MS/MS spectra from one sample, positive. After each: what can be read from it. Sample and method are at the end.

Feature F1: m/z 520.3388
184.073 / 999 C5H15NO4P+
104.107 / 340 C5H14NO+
520.340 / 128 C26H51NO7P+ (precursor)
502.329 / 58 C26H49NO6P+
ID: Level 3: LPC 18:2 | C26H50NO7P | [M+H]+. Observed at 17.7 min.

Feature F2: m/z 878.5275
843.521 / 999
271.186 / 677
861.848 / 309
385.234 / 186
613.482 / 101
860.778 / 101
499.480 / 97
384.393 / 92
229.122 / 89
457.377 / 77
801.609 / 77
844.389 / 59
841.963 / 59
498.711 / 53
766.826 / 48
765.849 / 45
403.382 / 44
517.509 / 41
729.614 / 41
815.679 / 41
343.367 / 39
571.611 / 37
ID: No confident match or formula. Observed at 18.0 min.

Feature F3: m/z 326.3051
326.306 / 999 C20H40NO2+ (precursor)
284.295 / 798 C18H38NO+
298.311 / 44 C19H40NO+
95.086 / 41 C7H11+
109.101 / 36 C8H13+
97.101 / 33 C7H13+
123.117 / 31
308.292 / 28
ID: Likely formula C20H39NO2 ([M+H]+, ion C20H40NO2+). (p = 0.76). Observed at 18.6 min.

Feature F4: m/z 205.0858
135.080 / 999 C9H11O+
177.128 / 720
177.091 / 484 C11H13O2+
205.087 / 460 C12H13O3+ (precursor)
149.132 / 397
121.101 / 334 C9H13+
135.117 / 326
149.096 / 259 C10H13O+
149.060 / 189 C9H9O2+
109.101 / 180
163.112 / 169
163.076 / 165 C10H11O2+
163.149 / 156
159.081 / 154 C11H11O+
187.112 / 146
107.086 / 136 C8H11+
107.049 / 131 C7H7O+
135.044 / 119 C8H7O2+
123.117 / 92
148.112 / 82
95.085 / 78
159.117 / 66
ID: The ion is C12H13O3+. (p = 0.94). Observed at 17.9 min.

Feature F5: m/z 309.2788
109.101 / 999 C8H13+
123.117 / 572 C9H15+
95.086 / 447 C7H11+
309.275 / 364
137.132 / 345 C10H17+
151.148 / 344 C11H19+
149.060 / 298
149.133 / 280 C11H17+
121.101 / 194 C9H13+
135.117 / 169 C10H15+
151.075 / 169
291.267 / 161 C20H35O+
163.148 / 158 C12H19+
111.117 / 152 C8H15+
97.101 / 135 C7H13+
267.268 / 132 C18H35O+
137.096 / 127 C9H13O+
107.085 / 123 C8H11+
119.086 / 120 C9H11+
165.164 / 117 C12H21+
177.164 / 113 C13H21+
127.112 / 108 C8H15O+
ID: The ion is C20H37O2+. (p = 1.00). Observed at 19.1 min.

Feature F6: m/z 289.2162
289.216 / 999 C19H29O2+ (precursor)
135.080 / 422 C9H11O+
233.154 / 338 C15H21O2+
149.060 / 278 C9H9O2+
205.122 / 101 C13H17O2+
271.206 / 101 C19H27O+
191.107 / 91 C12H15O2+
159.117 / 86 C12H15+
201.127 / 83 C14H17O+
215.143 / 76 C15H19O+
203.143 / 73 C14H19O+
219.138 / 69 C14H19O2+
187.112 / 65 C13H15O+
161.096 / 64 C11H13O+
177.091 / 58 C11H13O2+
175.112 / 57 C12H15O+
149.096 / 56 C10H13O+
163.112 / 56 C11H15O+
215.179 / 51 C16H23+
189.128 / 46 C13H17O+
191.143 / 45 C13H19O+
261.221 / 45 C18H29O+
ID: The ion is C19H29O2+. (p = 0.98). Observed at 17.4 min.

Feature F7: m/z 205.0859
135.080 / 999 C9H11O+
177.091 / 469 C11H13O2+
149.132 / 461
135.117 / 420
177.127 / 411
121.101 / 374 C9H13+
149.060 / 325 C9H9O2+
107.086 / 237 C8H11+
107.049 / 222 C7H7O+
149.096 / 219 C10H13O+
159.081 / 208 C11H11O+
163.112 / 188
109.101 / 177
163.148 / 138
187.112 / 129
123.117 / 126
148.112 / 121
93.070 / 97 C7H9+
95.085 / 89
162.127 / 72
163.076 / 64 C10H11O2+
121.065 / 62 C8H9O+
ID: The ion is C12H13O3+. (p = 0.94). Observed at 19.0 min.

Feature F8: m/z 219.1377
219.138 / 999 C14H19O2+ (precursor)
135.081 / 153 C9H11O+
201.128 / 115 C14H17O+
173.096 / 80 C12H13O+
149.060 / 80 C9H9O2+
191.107 / 56 C12H15O2+
175.112 / 43 C12H15O+
131.086 / 43 C10H11+
149.096 / 35 C10H13O+
107.049 / 25 C7H7O+
145.065 / 24 C10H9O+
163.076 / 19 C10H11O2+
97.065 / 19 C6H9O+
147.081 / 14 C10H11O+
190.099 / 12
145.101 / 10 C11H13+
177.091 / 10 C11H13O2+
121.065 / 8 C8H9O+
121.029 / 6 C7H5O2+
119.049 / 6 C8H7O+
163.148 / 6 C12H19+
121.101 / 6
ID: The ion is C14H19O2+. (p = 0.99). Observed at 17.8 min.

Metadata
Organism or sample type: Homo sapiens
MS platform: LTQ Orbitrap Velos
Study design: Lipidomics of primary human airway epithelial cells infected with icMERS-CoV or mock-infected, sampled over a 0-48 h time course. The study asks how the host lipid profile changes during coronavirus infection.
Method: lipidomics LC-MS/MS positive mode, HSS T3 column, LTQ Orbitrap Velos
Material: primary human airway epithelial cells
Treatment: icMERS-CoV infection
Time: 12 h
Title: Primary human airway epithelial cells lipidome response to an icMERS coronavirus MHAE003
